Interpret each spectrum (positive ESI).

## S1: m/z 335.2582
strong (>30%): 335.2577 [precursor] 81.0701 [C6H9+] 95.0856 [C7H11+] 93.0700 [C7H9+] 109.1013 [C8H13+] 121.1012 [C9H13+]
medium (5-30%): 107.0856 [C8H11+] 79.0545 [C6H7+] 135.1169 [C10H15+] 243.2106 [C18H27+ (loss of C3H8O3)]
Which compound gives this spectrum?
Composition C21H35O3+; not identified further. RT = 4.5 min

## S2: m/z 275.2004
strong (>30%): 275.2001 [precursor] 105.0700 [C8H9+] 119.0857 [C9H11+]
medium (5-30%): 133.1012 [C10H13+] 147.1168 [C11H15+] 91.0544 [C7H7+] 145.1013 [C11H13+] 235.1692 [C15H23O2+ (loss of C3H4)] 93.0708 [C7H9+] 88.0768
What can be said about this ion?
Composition C18H27O2+; not identified further. RT = 4.4 min

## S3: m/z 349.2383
strong (>30%): 275.2004 [C18H27O2+ (loss of C3H6O2)] 137.0598
medium (5-30%): 93.0699 [C7H9+] 81.0702 [C6H9+] 349.2400 [precursor] 95.0856 [C7H11+] 133.1013 [C10H13+] 276.2034 119.0857 [C9H11+] 105.0699 [C8H9+]
Which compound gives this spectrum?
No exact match. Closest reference: FA 18:2;O3 ([M+H-2H2O]+ 293.2111), shifted by +56.0262 (+C3H4O). That gives C21H33O4+. The formula is firmer than the structure. RT = 4.6 min

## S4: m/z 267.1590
strong (>30%): 137.0598 [C8H9O2+]
medium (5-30%): 267.1588 [precursor] 249.1486 [C15H21O3+ (loss of H2O)] 107.0856 [C8H11+] 138.0632 203.1431 [C14H19O+ (loss of CH2O2 + H2O)] 111.0441 [C6H7O2+] 81.0701 [C6H9+] 185.1326 [C14H17+ (loss of CH6O4)] 213.1275 [C15H17O+ (loss of 3 H2O)]
Which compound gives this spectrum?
Composition C15H23O4+; not identified further. RT = 4.5 min

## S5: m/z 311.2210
strong (>30%): 275.2003 [C18H27O2+ (loss of 2 H2O)] 223.1331 [C13H19O3+ (loss of C5H12O)] 293.2106 [C18H29O3+ (loss of H2O)] 95.0492 [C6H7O+] 149.0963 [C10H13O+] 163.1118 [C11H15O+] 125.0962 [C8H13O+] 107.0855 [C8H11+] 189.1123 [C9H17O4+]
medium (5-30%): 276.2040
Annotation?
Composition C18H31O4+; not identified further. RT = 4.6 min

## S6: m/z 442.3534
strong (>30%): 286.2373 [C16H32NO3+]
medium (5-30%): 287.2406 254.2114 [C15H28NO2+] 442.3520 [precursor] 424.3423 [C25H46NO4+ (loss of H2O)]
weak (<5%): 136.0620 268.2271 [C16H30NO2+] 255.2153 184.1332 198.1493
Identity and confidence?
Ion formula probably C25H48NO5+. RT = 4.7 min

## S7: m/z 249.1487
strong (>30%): 137.0598 [C8H9O2+]
medium (5-30%): 81.0701 [C6H9+] 107.0856 [C8H11+] 111.0442 [C6H7O2+] 138.0633 107.0491 [C7H7O+] 109.0661 79.0545 [C6H7+] 203.1433 [C14H19O+ (loss of CH2O2)] 249.1482 [precursor]
Best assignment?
Composition C15H21O3+; not identified further. May be an in-source fragment of S4. RT = 4.5 min

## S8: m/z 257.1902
strong (>30%): 121.1012 [C9H13+] 257.1901 [precursor] 135.0805 [C9H11O+] 199.1481 [C15H19+ (loss of C3H6O)]
medium (5-30%): 173.1326 [C13H17+ (loss of C5H8O)] 157.1011 [C12H13+] 93.0700 [C7H9+] 119.0856 [C9H11+] 145.1013 [C11H13+] 107.0855 [C8H11+]
Identity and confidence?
Composition C18H25O+; not identified further. RT = 4.6 min

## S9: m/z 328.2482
strong (>30%): 81.0701 [C6H9+] 135.1169 [C10H15+] 181.1224 [C11H17O2+] 133.1012 [C10H13+] 93.0700 [C7H9+] 275.2001 [C18H27O2+ (loss of 2 H2O + NH3)] 95.0856 [C7H11+] 119.0856 [C9H11+] 107.0856 [C8H11+] 195.1380 [C12H19O2+]
What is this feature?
Ion C18H34NO4+, likely [M+NH4]+ of C18H30O4; structure open. RT = 4.8 min

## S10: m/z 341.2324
strong (>30%): 293.2107 [C18H29O3+ (loss of CH4O2)] 125.0962 [C8H13O+] 291.1951 [C18H27O3+ (loss of CH6O2)] 97.1013 [C7H13+] 189.1122 [C9H17O4+] 81.0701 [C6H9+]
medium (5-30%): 163.1118 [C11H15O+] 83.0857 [C6H11+] 107.0855 [C8H11+] 123.0805 [C8H11O+]
Identity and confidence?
Composition C19H33O5+; not identified further. RT = 4.7 min

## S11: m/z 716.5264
strong (>30%): 575.5035 [C37H67O4+] 576.5070 81.0701 [C6H9+] 95.0856 [C7H11+]
medium (5-30%): 109.1015 [C8H13+] 123.1184 85.1021 [C6H13+] 83.0865 [C6H11+] 409.1689 93.0705 [C7H9+]
What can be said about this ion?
phosphatidylethanolamine; PE 34:2; C39H74NO8P; [M+H]+. RT = 4.4 min

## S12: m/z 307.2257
strong (>30%): 275.2003 [C18H27O2+ (loss of CH4O)] 107.0856 [C8H11+] 291.1949 97.0649 [C6H9O+] 81.0701 [C6H9+] 133.1013 [C10H13+]
medium (5-30%): 119.0856 [C9H11+] 125.0962 [C8H13O+] 276.2038 105.0700 [C8H9+]
What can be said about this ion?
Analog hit: FA 18:2;O3 | [M+H-2H2O]+ | delta +14.0157 | +CH2. That gives C19H31O3+. Most simply one more CH2 (methylated form or homolog), position undetermined. The scaffold is a hypothesis. RT = 4.8 min

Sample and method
Species: Zea mays
Instrument: Q-Exactive
Preparation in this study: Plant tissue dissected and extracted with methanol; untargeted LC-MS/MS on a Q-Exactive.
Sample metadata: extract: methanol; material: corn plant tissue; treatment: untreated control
Study: Corn-Bacillus Interaction V
Keywords: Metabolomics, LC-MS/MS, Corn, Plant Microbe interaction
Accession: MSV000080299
